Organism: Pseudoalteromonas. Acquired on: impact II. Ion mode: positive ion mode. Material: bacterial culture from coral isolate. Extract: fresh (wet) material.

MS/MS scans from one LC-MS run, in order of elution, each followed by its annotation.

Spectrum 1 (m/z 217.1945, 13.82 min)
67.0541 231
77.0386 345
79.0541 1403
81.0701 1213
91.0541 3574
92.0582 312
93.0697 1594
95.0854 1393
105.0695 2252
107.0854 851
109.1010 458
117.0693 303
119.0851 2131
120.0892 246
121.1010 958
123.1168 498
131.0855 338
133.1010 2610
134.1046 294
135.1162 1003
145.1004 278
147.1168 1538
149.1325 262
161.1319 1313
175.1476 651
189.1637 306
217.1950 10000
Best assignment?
The ion is C16H25+. Possibly formed in the source.
Assigned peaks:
- 67.0541 C5H7+
- 77.0386 C6H5+
- 79.0541 C6H7+
- 81.0701 C6H9+
- 91.0541 C7H7+
- 93.0697 C7H9+
- 95.0854 C7H11+
- 105.0695 C8H9+
- 107.0854 C8H11+
- 109.1010 C8H13+
- 117.0693 C9H9+
- 119.0851 C9H11+ (C7H14 lost)
- 121.1010 C9H13+ (C7H12 lost)
- 123.1168 C9H15+ (C7H10 lost)
- 131.0855 C10H11+ (C6H14 lost)
- 133.1010 C10H13+ (C6H12 lost)
- 135.1162 C10H15+ (C6H10 lost)
- 145.1004 C11H13+ (C5H12 lost)
- 147.1168 C11H15+ (C5H10 lost)
- 149.1325 C11H17+ (C5H8 lost)
- 161.1319 C12H17+ (C4H8 lost)
- 175.1476 C13H19+ (C3H6 lost)
- 189.1637 C14H21+ (C2H4 lost)
- 217.1950 C16H25+ precursor

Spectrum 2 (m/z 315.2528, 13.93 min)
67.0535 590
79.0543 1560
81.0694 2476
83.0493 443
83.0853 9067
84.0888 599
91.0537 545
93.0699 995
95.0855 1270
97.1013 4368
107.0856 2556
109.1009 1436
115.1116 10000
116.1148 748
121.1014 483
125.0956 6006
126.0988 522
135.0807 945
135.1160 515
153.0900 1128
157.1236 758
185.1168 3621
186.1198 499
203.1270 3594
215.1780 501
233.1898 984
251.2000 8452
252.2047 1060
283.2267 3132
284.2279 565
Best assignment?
Ion C18H35O4+, likely [M+H]+ of C18H34O4; structure open.
Assigned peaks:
- 67.0535 C5H7+
- 79.0543 C6H7+
- 81.0694 C6H9+
- 83.0493 C5H7O+
- 83.0853 C6H11+
- 91.0537 C7H7+
- 93.0699 C7H9+
- 95.0855 C7H11+
- 97.1013 C7H13+
- 107.0856 C8H11+
- 109.1009 C8H13+
- 115.1116 C7H15O+
- 121.1014 C9H13+
- 125.0956 C8H13O+
- 135.0807 C9H11O+
- 135.1160 C10H15+
- 153.0900 C9H13O2+
- 185.1168 C10H17O3+
- 203.1270 C10H19O4+
- 233.1898 C16H25O+ (C2H10O3 lost)
- 251.2000 C16H27O2+ (C2H8O2 lost)
- 283.2267 C17H31O3+ (CH4O lost)
Structure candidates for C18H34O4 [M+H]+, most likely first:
- CCCCCC(CC(=O)CCCCCCCC(=O)OC)OC (in silico) 8%
- 1-(4-hydroxy-3-methoxycyclohexyl)-5-methoxydecan-3-one, CCCCCC(CC(=O)CCC1CCC(O)C(OC)C1)OC 7%
- other 85%

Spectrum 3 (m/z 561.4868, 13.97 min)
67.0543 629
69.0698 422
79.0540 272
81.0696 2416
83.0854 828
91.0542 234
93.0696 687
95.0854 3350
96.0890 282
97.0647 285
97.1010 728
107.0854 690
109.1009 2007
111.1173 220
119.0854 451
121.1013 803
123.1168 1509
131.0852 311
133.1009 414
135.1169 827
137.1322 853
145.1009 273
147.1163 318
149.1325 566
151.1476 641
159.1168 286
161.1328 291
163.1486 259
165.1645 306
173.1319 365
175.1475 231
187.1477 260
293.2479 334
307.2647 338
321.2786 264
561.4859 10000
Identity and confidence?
The ion is C36H65O4+. Likely class: Fatty Acyls.
Assigned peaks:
- 67.0543 C5H7+
- 69.0698 C5H9+
- 79.0540 C6H7+
- 81.0696 C6H9+
- 83.0854 C6H11+
- 91.0542 C7H7+
- 93.0696 C7H9+
- 95.0854 C7H11+
- 97.0647 C6H9O+
- 97.1010 C7H13+
- 107.0854 C8H11+
- 109.1009 C8H13+
- 111.1173 C8H15+
- 119.0854 C9H11+
- 121.1013 C9H13+
- 123.1168 C9H15+
- 131.0852 C10H11+
- 133.1009 C10H13+
- 135.1169 C10H15+
- 137.1322 C10H17+
- 145.1009 C11H13+
- 147.1163 C11H15+
- 149.1325 C11H17+
- 151.1476 C11H19+
- 159.1168 C12H15+
- 161.1328 C12H17+
- 163.1486 C12H19+
- 165.1645 C12H21+
- 173.1319 C13H17+
- 175.1475 C13H19+
- 187.1477 C14H19+
- 293.2479 C19H33O2+
- 321.2786 C21H37O2+
- 561.4859 C36H65O4+ precursor

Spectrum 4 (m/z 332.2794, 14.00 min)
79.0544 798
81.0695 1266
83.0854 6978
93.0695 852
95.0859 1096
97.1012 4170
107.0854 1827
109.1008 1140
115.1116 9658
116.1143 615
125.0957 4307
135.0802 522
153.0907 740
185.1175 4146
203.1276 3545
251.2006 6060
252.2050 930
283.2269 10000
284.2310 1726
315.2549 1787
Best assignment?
Ion C18H38NO4+, likely [M+NH4]+ of C18H34O4; structure open. Likely class: Fatty Acyls.
Assigned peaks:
- 79.0544 C6H7+
- 81.0695 C6H9+
- 83.0854 C6H11+
- 93.0695 C7H9+
- 95.0859 C7H11+
- 97.1012 C7H13+
- 107.0854 C8H11+
- 109.1008 C8H13+
- 115.1116 C7H15O+
- 125.0957 C8H13O+
- 135.0802 C9H11O+
- 153.0907 C9H13O2+
- 203.1276 C10H19O4+
- 251.2006 C16H27O2+ (C2H11NO2 lost)
- 283.2269 C17H31O3+ (CH7NO lost)

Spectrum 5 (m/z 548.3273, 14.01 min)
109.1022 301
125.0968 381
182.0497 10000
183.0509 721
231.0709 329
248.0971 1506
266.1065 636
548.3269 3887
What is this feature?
No confident match or formula.

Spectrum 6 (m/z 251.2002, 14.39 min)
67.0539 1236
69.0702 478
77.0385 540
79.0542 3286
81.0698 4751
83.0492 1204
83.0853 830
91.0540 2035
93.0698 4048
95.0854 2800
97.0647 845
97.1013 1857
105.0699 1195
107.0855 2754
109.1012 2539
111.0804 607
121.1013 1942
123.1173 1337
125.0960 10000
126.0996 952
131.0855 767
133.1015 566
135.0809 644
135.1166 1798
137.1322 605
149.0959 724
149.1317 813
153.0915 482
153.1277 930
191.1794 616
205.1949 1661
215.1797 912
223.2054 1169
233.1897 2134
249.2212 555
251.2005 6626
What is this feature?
The ion is C16H27O2+.
Assigned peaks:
- 67.0539 C5H7+
- 69.0702 C5H9+
- 77.0385 C6H5+
- 79.0542 C6H7+
- 81.0698 C6H9+
- 83.0492 C5H7O+
- 83.0853 C6H11+
- 91.0540 C7H7+
- 93.0698 C7H9+
- 95.0854 C7H11+
- 97.0647 C6H9O+
- 97.1013 C7H13+
- 105.0699 C8H9+
- 107.0855 C8H11+
- 109.1012 C8H13+
- 111.0804 C7H11O+
- 121.1013 C9H13+
- 123.1173 C9H15+
- 125.0960 C8H13O+
- 131.0855 C10H11+
- 133.1015 C10H13+
- 135.0809 C9H11O+
- 135.1166 C10H15+
- 137.1322 C10H17+
- 149.0959 C10H13O+
- 149.1317 C11H17+
- 153.0915 C9H13O2+ (C7H14 lost)
- 153.1277 C10H17O+ (C6H10O lost)
- 191.1794 C14H23+ (C2H4O2 lost)
- 205.1949 C15H25+ (CH2O2 lost)
- 215.1797 C16H23+ (2 H2O lost)
- 223.2054 C15H27O+ (CO lost)
- 233.1897 C16H25O+ (H2O lost)
- 251.2005 C16H27O2+ precursor

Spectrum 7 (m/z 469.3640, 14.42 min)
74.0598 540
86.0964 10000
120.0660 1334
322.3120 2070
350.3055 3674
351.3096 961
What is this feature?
Ion C26H49N2O5+, likely [M+H]+ of C26H48N2O5; structure open. Likely class: Carboxylic acids and derivatives.
Assigned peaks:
- 74.0598 C3H8NO+
- 86.0964 C5H12N+
- 120.0660 C4H10NO3+
- 350.3055 C22H40NO2+
Structure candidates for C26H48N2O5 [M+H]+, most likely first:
- CCCCCCC=CCCCCCCCC(=O)NC(C(=O)NC(C(=O)O)C(C)O)C(C)CC (in silico) 10%
- CCCCCCC=CCCCCCCCC(=O)NC(CC(C)C)C(=O)NC(C(=O)O)C(C)O (in silico) 3%
- other 87%

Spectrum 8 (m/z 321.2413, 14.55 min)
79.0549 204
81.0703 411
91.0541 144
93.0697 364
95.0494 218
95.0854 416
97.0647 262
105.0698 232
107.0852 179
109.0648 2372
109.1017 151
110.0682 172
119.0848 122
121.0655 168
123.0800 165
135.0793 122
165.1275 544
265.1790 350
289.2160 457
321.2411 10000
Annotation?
The ion is C20H33O3+.
Assigned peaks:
- 79.0549 C6H7+
- 81.0703 C6H9+
- 91.0541 C7H7+
- 93.0697 C7H9+
- 95.0494 C6H7O+
- 95.0854 C7H11+
- 97.0647 C6H9O+
- 105.0698 C8H9+
- 107.0852 C8H11+
- 109.0648 C7H9O+
- 109.1017 C8H13+
- 119.0848 C9H11+
- 121.0655 C8H9O+
- 123.0800 C8H11O+
- 135.0793 C9H11O+
- 165.1275 C11H17O+
- 265.1790 C16H25O3+ (C4H8 lost)
- 289.2160 C19H29O2+ (CH4O lost)
- 321.2411 C20H33O3+ precursor

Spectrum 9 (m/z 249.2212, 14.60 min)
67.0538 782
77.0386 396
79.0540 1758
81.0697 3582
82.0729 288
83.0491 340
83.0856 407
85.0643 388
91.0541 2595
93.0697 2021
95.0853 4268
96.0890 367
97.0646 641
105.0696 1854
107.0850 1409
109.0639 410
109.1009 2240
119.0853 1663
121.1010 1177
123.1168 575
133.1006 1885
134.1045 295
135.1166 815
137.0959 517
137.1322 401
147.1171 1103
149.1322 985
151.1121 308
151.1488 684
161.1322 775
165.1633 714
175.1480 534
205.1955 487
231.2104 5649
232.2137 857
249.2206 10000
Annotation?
The ion is C17H29O+.
Assigned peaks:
- 67.0538 C5H7+
- 77.0386 C6H5+
- 79.0540 C6H7+
- 81.0697 C6H9+
- 83.0491 C5H7O+
- 83.0856 C6H11+
- 85.0643 C5H9O+
- 91.0541 C7H7+
- 93.0697 C7H9+
- 95.0853 C7H11+
- 97.0646 C6H9O+
- 105.0696 C8H9+
- 107.0850 C8H11+
- 109.0639 C7H9O+
- 109.1009 C8H13+
- 119.0853 C9H11+
- 121.1010 C9H13+
- 123.1168 C9H15+
- 133.1006 C10H13+
- 135.1166 C10H15+
- 137.0959 C9H13O+
- 137.1322 C10H17+
- 147.1171 C11H15+
- 149.1322 C11H17+
- 151.1121 C10H15O+ (C7H14 lost)
- 151.1488 C11H19+ (C6H10O lost)
- 161.1322 C12H17+ (C5H12O lost)
- 165.1633 C12H21+ (C5H8O lost)
- 175.1480 C13H19+ (C4H10O lost)
- 205.1955 C15H25+ (C2H4O lost)
- 231.2104 C17H27+ (H2O lost)
- 249.2206 C17H29O+ precursor

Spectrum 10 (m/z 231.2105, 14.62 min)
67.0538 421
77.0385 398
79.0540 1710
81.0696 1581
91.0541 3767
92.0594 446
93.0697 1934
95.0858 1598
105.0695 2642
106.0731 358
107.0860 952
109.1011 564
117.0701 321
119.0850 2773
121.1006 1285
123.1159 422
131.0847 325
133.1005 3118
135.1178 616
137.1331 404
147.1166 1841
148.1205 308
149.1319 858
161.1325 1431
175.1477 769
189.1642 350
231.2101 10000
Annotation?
The ion is C17H27+. Possibly an in-source product of 9.
Assigned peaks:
- 67.0538 C5H7+
- 77.0385 C6H5+
- 79.0540 C6H7+
- 81.0696 C6H9+
- 91.0541 C7H7+
- 93.0697 C7H9+
- 95.0858 C7H11+
- 105.0695 C8H9+
- 107.0860 C8H11+
- 109.1011 C8H13+
- 117.0701 C9H9+
- 119.0850 C9H11+
- 121.1006 C9H13+
- 123.1159 C9H15+
- 131.0847 C10H11+
- 133.1005 C10H13+ (C7H14 lost)
- 137.1331 C10H17+ (C7H10 lost)
- 147.1166 C11H15+ (C6H12 lost)
- 149.1319 C11H17+ (C6H10 lost)
- 161.1325 C12H17+ (C5H10 lost)
- 175.1477 C13H19+ (C4H8 lost)
- 189.1642 C14H21+ (C3H6 lost)
- 231.2101 C17H27+ precursor

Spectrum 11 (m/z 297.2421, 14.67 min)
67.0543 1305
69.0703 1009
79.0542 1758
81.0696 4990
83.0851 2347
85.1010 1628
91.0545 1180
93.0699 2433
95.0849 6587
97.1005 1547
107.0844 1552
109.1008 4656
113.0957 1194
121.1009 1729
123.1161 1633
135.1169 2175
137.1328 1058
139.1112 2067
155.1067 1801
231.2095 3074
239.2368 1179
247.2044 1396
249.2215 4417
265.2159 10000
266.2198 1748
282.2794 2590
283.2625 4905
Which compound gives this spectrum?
The ion is C18H33O3+.
Assigned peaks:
- 67.0543 C5H7+
- 69.0703 C5H9+
- 79.0542 C6H7+
- 81.0696 C6H9+
- 83.0851 C6H11+
- 85.1010 C6H13+
- 91.0545 C7H7+
- 93.0699 C7H9+
- 95.0849 C7H11+
- 97.1005 C7H13+
- 107.0844 C8H11+
- 109.1008 C8H13+
- 113.0957 C7H13O+
- 121.1009 C9H13+
- 123.1161 C9H15+
- 135.1169 C10H15+
- 137.1328 C10H17+
- 139.1112 C9H15O+
- 155.1067 C9H15O2+
- 231.2095 C17H27+ (CH6O3 lost)
- 239.2368 C16H31O+ (C2H2O2 lost)
- 247.2044 C17H27O+ (CH6O2 lost)
- 249.2215 C17H29O+ (CH4O2 lost)
- 265.2159 C17H29O2+ (CH4O lost)

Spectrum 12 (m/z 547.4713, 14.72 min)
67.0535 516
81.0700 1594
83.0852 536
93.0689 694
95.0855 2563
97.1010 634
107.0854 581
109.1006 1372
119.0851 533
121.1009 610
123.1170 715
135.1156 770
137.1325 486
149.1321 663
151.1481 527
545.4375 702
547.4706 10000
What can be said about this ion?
The ion is C35H63O4+. Likely class: Glycerolipids.
Assigned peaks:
- 67.0535 C5H7+
- 81.0700 C6H9+
- 83.0852 C6H11+
- 93.0689 C7H9+
- 95.0855 C7H11+
- 97.1010 C7H13+
- 107.0854 C8H11+
- 109.1006 C8H13+
- 119.0851 C9H11+
- 121.1009 C9H13+
- 123.1170 C9H15+
- 137.1325 C10H17+
- 149.1321 C11H17+
- 151.1481 C11H19+
- 547.4706 C35H63O4+ precursor

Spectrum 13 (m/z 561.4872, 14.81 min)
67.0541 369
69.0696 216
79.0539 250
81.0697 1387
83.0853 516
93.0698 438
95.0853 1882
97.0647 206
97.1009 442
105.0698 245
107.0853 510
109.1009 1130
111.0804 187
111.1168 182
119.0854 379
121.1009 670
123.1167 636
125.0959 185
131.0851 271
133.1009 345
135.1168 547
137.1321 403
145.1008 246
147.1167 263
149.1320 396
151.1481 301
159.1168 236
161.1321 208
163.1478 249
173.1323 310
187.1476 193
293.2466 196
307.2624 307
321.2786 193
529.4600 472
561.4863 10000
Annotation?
The ion is C36H65O4+.
Assigned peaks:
- 67.0541 C5H7+
- 69.0696 C5H9+
- 79.0539 C6H7+
- 81.0697 C6H9+
- 83.0853 C6H11+
- 93.0698 C7H9+
- 95.0853 C7H11+
- 97.0647 C6H9O+
- 97.1009 C7H13+
- 105.0698 C8H9+
- 107.0853 C8H11+
- 109.1009 C8H13+
- 111.0804 C7H11O+
- 111.1168 C8H15+
- 119.0854 C9H11+
- 121.1009 C9H13+
- 123.1167 C9H15+
- 125.0959 C8H13O+
- 131.0851 C10H11+
- 133.1009 C10H13+
- 135.1168 C10H15+
- 137.1321 C10H17+
- 145.1008 C11H13+
- 147.1167 C11H15+
- 149.1320 C11H17+
- 151.1481 C11H19+
- 159.1168 C12H15+
- 161.1321 C12H17+
- 163.1478 C12H19+
- 173.1323 C13H17+
- 187.1476 C14H19+
- 293.2466 C19H33O2+
- 307.2624 C20H35O2+
- 321.2786 C21H37O2+
- 529.4600 C35H61O3+ (CH4O lost)
- 561.4863 C36H65O4+ precursor

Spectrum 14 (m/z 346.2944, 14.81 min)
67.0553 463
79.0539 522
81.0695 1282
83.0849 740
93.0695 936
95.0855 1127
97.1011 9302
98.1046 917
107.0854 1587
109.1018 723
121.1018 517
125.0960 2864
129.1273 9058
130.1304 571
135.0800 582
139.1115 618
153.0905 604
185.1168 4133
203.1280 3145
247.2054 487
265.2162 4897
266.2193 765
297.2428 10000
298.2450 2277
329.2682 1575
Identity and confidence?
Best ion formula, uncertain: C19H40NO4+.
Assigned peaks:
- 79.0539 C6H7+
- 81.0695 C6H9+
- 83.0849 C6H11+
- 93.0695 C7H9+
- 95.0855 C7H11+
- 97.1011 C7H13+
- 107.0854 C8H11+
- 109.1018 C8H13+
- 121.1018 C9H13+
- 125.0960 C8H13O+
- 129.1273 C8H17O+
- 135.0800 C9H11O+
- 139.1115 C9H15O+
- 153.0905 C9H13O2+
- 185.1168 C10H17O3+
- 203.1280 C10H19O4+
- 247.2054 C17H27O+ (C2H13NO3 lost)
- 265.2162 C17H29O2+ (C2H11NO2 lost)
- 297.2428 C18H33O3+ (CH7NO lost)
- 329.2682 C19H37O4+ (NH3 lost)

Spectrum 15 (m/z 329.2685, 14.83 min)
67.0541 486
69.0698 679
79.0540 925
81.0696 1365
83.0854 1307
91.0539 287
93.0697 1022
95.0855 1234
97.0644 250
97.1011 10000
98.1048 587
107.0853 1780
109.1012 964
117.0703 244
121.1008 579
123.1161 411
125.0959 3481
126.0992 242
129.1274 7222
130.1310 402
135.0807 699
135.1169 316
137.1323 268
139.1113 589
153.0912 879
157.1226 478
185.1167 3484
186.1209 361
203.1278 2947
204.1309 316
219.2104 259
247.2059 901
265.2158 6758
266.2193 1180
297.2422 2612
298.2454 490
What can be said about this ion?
The ion is C19H37O4+. Possibly an in-source product of 14.
Assigned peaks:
- 67.0541 C5H7+
- 69.0698 C5H9+
- 79.0540 C6H7+
- 81.0696 C6H9+
- 83.0854 C6H11+
- 93.0697 C7H9+
- 95.0855 C7H11+
- 97.1011 C7H13+
- 107.0853 C8H11+
- 109.1012 C8H13+
- 121.1008 C9H13+
- 123.1161 C9H15+
- 125.0959 C8H13O+
- 129.1274 C8H17O+
- 135.0807 C9H11O+
- 139.1113 C9H15O+
- 153.0912 C9H13O2+
- 157.1226 C9H17O2+
- 185.1167 C10H17O3+
- 203.1278 C10H19O4+
- 247.2059 C17H27O+ (C2H10O3 lost)
- 265.2158 C17H29O2+ (C2H8O2 lost)
- 297.2422 C18H33O3+ (CH4O lost)

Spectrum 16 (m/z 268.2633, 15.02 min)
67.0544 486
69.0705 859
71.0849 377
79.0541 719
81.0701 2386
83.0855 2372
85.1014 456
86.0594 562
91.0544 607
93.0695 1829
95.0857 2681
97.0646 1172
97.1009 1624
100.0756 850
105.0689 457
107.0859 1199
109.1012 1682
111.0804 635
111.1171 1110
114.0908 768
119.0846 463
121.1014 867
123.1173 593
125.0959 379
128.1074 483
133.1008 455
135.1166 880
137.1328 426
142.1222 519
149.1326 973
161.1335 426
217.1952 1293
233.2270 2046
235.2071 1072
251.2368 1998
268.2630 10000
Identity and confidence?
The ion is C17H34NO+.
Assigned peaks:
- 67.0544 C5H7+
- 69.0705 C5H9+
- 71.0849 C5H11+
- 79.0541 C6H7+
- 81.0701 C6H9+
- 83.0855 C6H11+
- 85.1014 C6H13+
- 86.0594 C4H8NO+
- 91.0544 C7H7+
- 93.0695 C7H9+
- 95.0857 C7H11+
- 97.0646 C6H9O+
- 97.1009 C7H13+
- 100.0756 C5H10NO+
- 105.0689 C8H9+
- 107.0859 C8H11+
- 109.1012 C8H13+
- 111.0804 C7H11O+
- 111.1171 C8H15+
- 114.0908 C6H12NO+
- 119.0846 C9H11+
- 121.1014 C9H13+
- 123.1173 C9H15+
- 125.0959 C8H13O+
- 128.1074 C7H14NO+
- 133.1008 C10H13+
- 135.1166 C10H15+
- 137.1328 C10H17+
- 142.1222 C8H16NO+
- 233.2270 C17H29+ (H2O + NH3 lost)
- 251.2368 C17H31O+ (NH3 lost)
- 268.2630 C17H34NO+ precursor

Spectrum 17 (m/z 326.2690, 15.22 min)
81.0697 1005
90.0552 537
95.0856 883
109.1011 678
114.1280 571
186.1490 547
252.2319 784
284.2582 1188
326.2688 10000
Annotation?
The ion is C19H36NO3+.
Assigned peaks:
- 81.0697 C6H9+
- 90.0552 C3H8NO2+
- 95.0856 C7H11+
- 109.1011 C8H13+
- 114.1280 C7H16N+
- 186.1490 C10H20NO2+
- 252.2319 C16H30NO+ (C3H6O2 lost)
- 284.2582 C17H34NO2+ (C2H2O lost)
- 326.2688 C19H36NO3+ precursor

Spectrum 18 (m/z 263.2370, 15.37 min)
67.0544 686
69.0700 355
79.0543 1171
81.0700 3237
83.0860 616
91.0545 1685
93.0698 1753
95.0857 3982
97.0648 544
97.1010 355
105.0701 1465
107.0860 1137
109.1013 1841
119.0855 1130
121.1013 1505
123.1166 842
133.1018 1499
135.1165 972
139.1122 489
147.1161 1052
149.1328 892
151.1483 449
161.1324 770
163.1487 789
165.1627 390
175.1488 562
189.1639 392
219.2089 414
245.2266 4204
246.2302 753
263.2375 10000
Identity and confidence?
The ion is C18H31O+. Likely class: Fatty Acyls. Possibly formed in the source.
Assigned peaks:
- 67.0544 C5H7+
- 69.0700 C5H9+
- 79.0543 C6H7+
- 81.0700 C6H9+
- 83.0860 C6H11+
- 91.0545 C7H7+
- 93.0698 C7H9+
- 95.0857 C7H11+
- 97.0648 C6H9O+
- 97.1010 C7H13+
- 105.0701 C8H9+
- 107.0860 C8H11+
- 109.1013 C8H13+
- 119.0855 C9H11+
- 121.1013 C9H13+
- 123.1166 C9H15+
- 133.1018 C10H13+
- 135.1165 C10H15+
- 139.1122 C9H15O+
- 147.1161 C11H15+
- 149.1328 C11H17+
- 151.1483 C11H19+
- 161.1324 C12H17+
- 163.1487 C12H19+
- 165.1627 C12H21+ (C6H10O lost)
- 175.1488 C13H19+ (C5H12O lost)
- 189.1639 C14H21+ (C4H10O lost)
- 245.2266 C18H29+ (H2O lost)
- 263.2375 C18H31O+ precursor
